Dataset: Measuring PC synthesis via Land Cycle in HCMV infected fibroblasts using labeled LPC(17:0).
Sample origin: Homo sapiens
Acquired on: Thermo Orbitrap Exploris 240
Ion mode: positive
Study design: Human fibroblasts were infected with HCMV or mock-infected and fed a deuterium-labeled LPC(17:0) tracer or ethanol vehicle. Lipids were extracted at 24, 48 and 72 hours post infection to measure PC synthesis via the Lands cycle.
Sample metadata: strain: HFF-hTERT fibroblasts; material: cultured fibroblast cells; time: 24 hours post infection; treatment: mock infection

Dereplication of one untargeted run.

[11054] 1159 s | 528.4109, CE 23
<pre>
58.948 19%
89.060 100% C4H9O2+
133.086 77% C6H13O3+
177.113 44% C8H17O4+
225.012 21%
266.175 47% C15H24NO3+
297.188 21%
371.228 49% C16H35O9+
486.268 22%
511.383 43% C26H55O9+
528.411 26% C26H58NO9+ (precursor)
</pre>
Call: The ion is C26H58NO9+.

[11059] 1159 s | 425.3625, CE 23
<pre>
57.070 5% C4H9+
70.975 2%
71.086 3% C5H11+
81.070 8% C6H9+
85.101 2% C6H13+
95.086 6% C7H11+
99.081 2% C6H11O+
101.062 1%
109.050 2% C3H9O4+
109.101 3% C8H13+
127.112 5% C8H15O+
155.143 8% C10H19O+
183.175 2% C12H23O+
205.936 1%
327.275 1%
425.362 100% C26H49O4+ (precursor)
</pre>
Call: The ion is C26H49O4+. May be an in-source fragment.

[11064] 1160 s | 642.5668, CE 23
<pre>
96.919 14%
102.128 48%
135.080 17% C9H11O+
191.107 24% C12H15O2+
296.714 15%
397.331 23% C24H45O4+
425.365 44%
453.393 100% C28H53O4+
475.248 23%
481.423 71%
</pre>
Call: The ion is C38H76NO6+.

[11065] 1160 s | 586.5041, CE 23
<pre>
89.060 39%
133.086 40%
148.060 8%
163.001 9%
177.112 11%
193.993 11%
257.787 9%
282.181 9%
287.257 10%
369.300 14% C22H41O4+
397.331 100% C24H45O4+
425.363 94% C26H49O4+
569.425 28%
</pre>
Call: Ion formula probably C34H68NO6+.

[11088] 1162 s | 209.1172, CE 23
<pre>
135.080 85% C9H11O+
149.023 4%
209.117 100% C12H17O3+ (precursor)
</pre>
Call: The ion is C12H17O3+. May be an in-source fragment.

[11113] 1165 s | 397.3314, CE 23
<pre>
57.070 8% C4H9+
67.054 1% C5H7+
71.086 3% C5H11+
81.070 9% C6H9+
85.101 1% C6H13+
94.936 1%
95.085 3% C7H11+
99.080 2% C6H11O+
109.101 2% C8H13+
127.112 11% C8H15O+
134.118 1%
137.133 2% C10H17+
145.122 1% C8H17O2+
155.143 10% C10H19O+
225.185 1% C14H25O2+
315.095 1%
380.353 1%
397.331 100% C24H45O4+ (precursor)
</pre>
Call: The ion is C24H45O4+. May be an in-source fragment.

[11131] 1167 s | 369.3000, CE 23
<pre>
57.070 12% C4H9+
67.054 1%
71.086 1% C5H11+
81.070 6% C6H9+
99.081 3% C6H11O+
109.101 3% C8H13+
127.112 23% C8H15O+
145.122 1% C8H17O2+
155.143 1%
225.185 1% C14H25O2+
327.078 1%
369.300 100% C22H41O4+ (precursor)
</pre>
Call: The ion is C22H41O4+. May be an in-source fragment.

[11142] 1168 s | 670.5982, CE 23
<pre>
100.915 8%
102.128 100%
107.061 8%
111.059 9%
119.902 10%
369.297 10%
425.363 21% C26H49O4+
453.393 16% C28H53O4+
481.425 47% C30H57O4+
509.457 53% C32H61O4+
665.189 9%
</pre>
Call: The ion is C40H80NO6+.

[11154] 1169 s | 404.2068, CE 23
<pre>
50.002 83% C3N+
57.971 71%
80.908 90%
237.113 100% C13H17O4+
</pre>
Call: The ion is C22H30NO6+.

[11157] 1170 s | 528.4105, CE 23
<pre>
89.060 98% C4H9O2+
133.086 100% C6H13O3+
177.113 47% C8H17O4+
229.216 40% C14H29O2+
266.175 44% C15H24NO3+
273.242 32% C16H33O3+
371.228 48% C16H35O9+
443.229 31%
475.500 28%
511.384 96% C26H55O9+
</pre>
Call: The ion is C26H58NO9+.

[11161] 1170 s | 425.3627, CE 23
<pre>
55.971 1%
57.070 4% C4H9+
71.086 3% C5H11+
77.905 1%
81.070 8% C6H9+
85.101 3% C6H13+
95.086 2% C7H11+
109.101 3% C8H13+
122.119 2%
127.112 5% C8H15O+
155.143 9% C10H19O+
183.175 2% C12H23O+
202.066 2%
257.068 2%
389.852 2%
405.253 1%
406.400 1%
425.362 100% C26H49O4+ (precursor)
</pre>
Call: The ion is C26H49O4+. May be an in-source fragment.

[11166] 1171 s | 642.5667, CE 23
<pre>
71.882 17%
92.936 15%
98.965 17%
102.128 86%
117.102 19%
129.981 18%
135.080 18% C9H11O+
191.107 26% C12H15O2+
217.923 17%
264.320 14%
341.783 18%
357.776 15%
397.332 37% C24H45O4+
425.362 52% C26H49O4+
447.835 17%
453.394 100% C28H53O4+
481.425 83% C30H57O4+
489.812 16%
</pre>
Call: The ion is C38H76NO6+. Class: Glycerolipids.
